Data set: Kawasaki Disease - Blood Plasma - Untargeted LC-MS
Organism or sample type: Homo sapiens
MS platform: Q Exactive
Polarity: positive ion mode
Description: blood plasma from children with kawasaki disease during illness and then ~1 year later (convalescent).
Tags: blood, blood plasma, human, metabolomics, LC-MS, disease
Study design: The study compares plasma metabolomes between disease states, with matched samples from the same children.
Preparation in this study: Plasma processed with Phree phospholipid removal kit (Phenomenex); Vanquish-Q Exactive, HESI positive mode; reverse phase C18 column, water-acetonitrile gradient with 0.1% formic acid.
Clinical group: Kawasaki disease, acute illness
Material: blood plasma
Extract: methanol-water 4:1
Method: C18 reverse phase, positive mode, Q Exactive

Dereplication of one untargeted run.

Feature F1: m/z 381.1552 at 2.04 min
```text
(85.0282,6) C4H5O2+
(107.9883,6)
(113.8476,5)
(117.0701,9) C9H9+
(119.0858,31) C9H11+
(138.0712,5)
(141.0191,6) C6H5O4+
(159.1172,100) C12H15+
(177.1277,15) C12H17O+
(191.1065,8) C12H15O2+
```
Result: Ion formula C19H25O8+; adduct and structure open.

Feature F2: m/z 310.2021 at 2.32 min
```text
(60.0813,7) C3H10N+
(81.0702,6) C6H9+
(85.0287,100) C4H5O2+
(93.0703,9) C7H9+
(121.1015,9) C9H13+
(131.0860,6) C10H11+
(161.8047,5)
(183.9766,5)
(251.1285,10) C14H19O4+ (C3H9N lost)
(310.2021,25) C17H28NO4+ (precursor)
```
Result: [M+H]+ of CAR 10:3, C17H27NO4 (rule-based lipid annotation).

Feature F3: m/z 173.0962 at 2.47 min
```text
(55.0184,18) C3H3O+
(69.0338,2)
(90.9034,13)
(91.0544,14) C7H7+ (C5H6O lost)
(103.0540,2)
(105.0701,10) C8H9+ (C4H4O lost)
(115.0542,4) C9H7+ (C3H6O lost)
(117.0700,84) C9H9+ (C3H4O lost)
(122.0195,3)
(128.0622,3)
(129.0703,5) C10H9+ (C2H4O lost)
(130.0776,12) C10H10+•
(131.0853,4) C10H11+ (C2H2O lost)
(131.9300,15)
(143.0854,7) C11H11+ (CH2O lost)
(145.0651,9) C10H9O+ (C2H4 lost)
(145.1012,48) C11H13+ (CO lost)
(149.9405,41)
(150.0144,6)
(153.0700,6)
(155.0855,31) C12H11+ (H2O lost)
(158.0728,27) C11H10O+•
(167.9512,3)
(173.0962,100) C12H13O+ (precursor)
```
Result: Ion formula C12H13O+; adduct and structure open. Possibly formed in the source.

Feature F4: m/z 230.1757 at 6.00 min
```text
(52.0330,21)
(57.0705,18) C4H9+
(69.0704,47) C5H9+
(81.0701,30) C6H9+
(83.0859,82) C6H11+
(84.9600,35)
(91.8821,30)
(93.0703,26) C7H9+
(97.1014,29) C7H13+
(148.0873,45)
(149.1327,100) C11H17+ (CH7NO3 lost)
(167.1434,77) C11H19O+ (CH5NO2 lost)
(168.9283,23)
(176.9552,22)
(192.9111,23)
```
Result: Ion formula C12H24NO3+; adduct and structure open.

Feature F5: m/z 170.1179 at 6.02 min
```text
(55.0184,5) C3H3O+
(55.0548,8) C4H7+
(57.0341,9) C3H5O+
(67.0547,14) C5H7+
(69.0703,7) C5H9+
(79.0546,40) C6H7+ (C3H9NO2 lost)
(81.0703,12) C6H9+ (C3H7NO2 lost)
(83.0858,7) C6H11+ (C3H5NO2 lost)
(84.0811,4) C5H10N+ (C4H6O2 lost)
(85.0284,4) C4H5O2+ (C5H11N lost)
(91.0544,11) C7H7+ (C2H9NO2 lost)
(93.0701,73) C7H9+ (C2H7NO2 lost)
(97.1015,9) C7H13+ (C2H3NO2 lost)
(107.0857,68) C8H11+ (CH5NO2 lost)
(109.0649,8) C7H9O+ (C2H7NO lost)
(109.1013,7) C8H13+ (CH3NO2 lost)
(110.0967,7) C7H12N+ (C2H4O2 lost)
(111.0805,20) C7H11O+ (C2H5NO lost)
(117.0700,8) C9H9+ (2 H2O + NH3 lost)
(119.9574,10)
(124.1125,7) C8H14N+ (CH2O2 lost)
(125.0962,35) C8H13O+ (CH3NO lost)
(135.0806,100) C9H11O+ (H2O + NH3 lost)
(147.9453,7)
(152.1072,46) C9H14NO+ (H2O lost)
(153.0913,29) C9H13O2+ (NH3 lost)
(153.1274,4)
(170.1178,29) C9H16NO2+ (precursor)
```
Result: Ion formula C9H16NO2+; adduct and structure open.
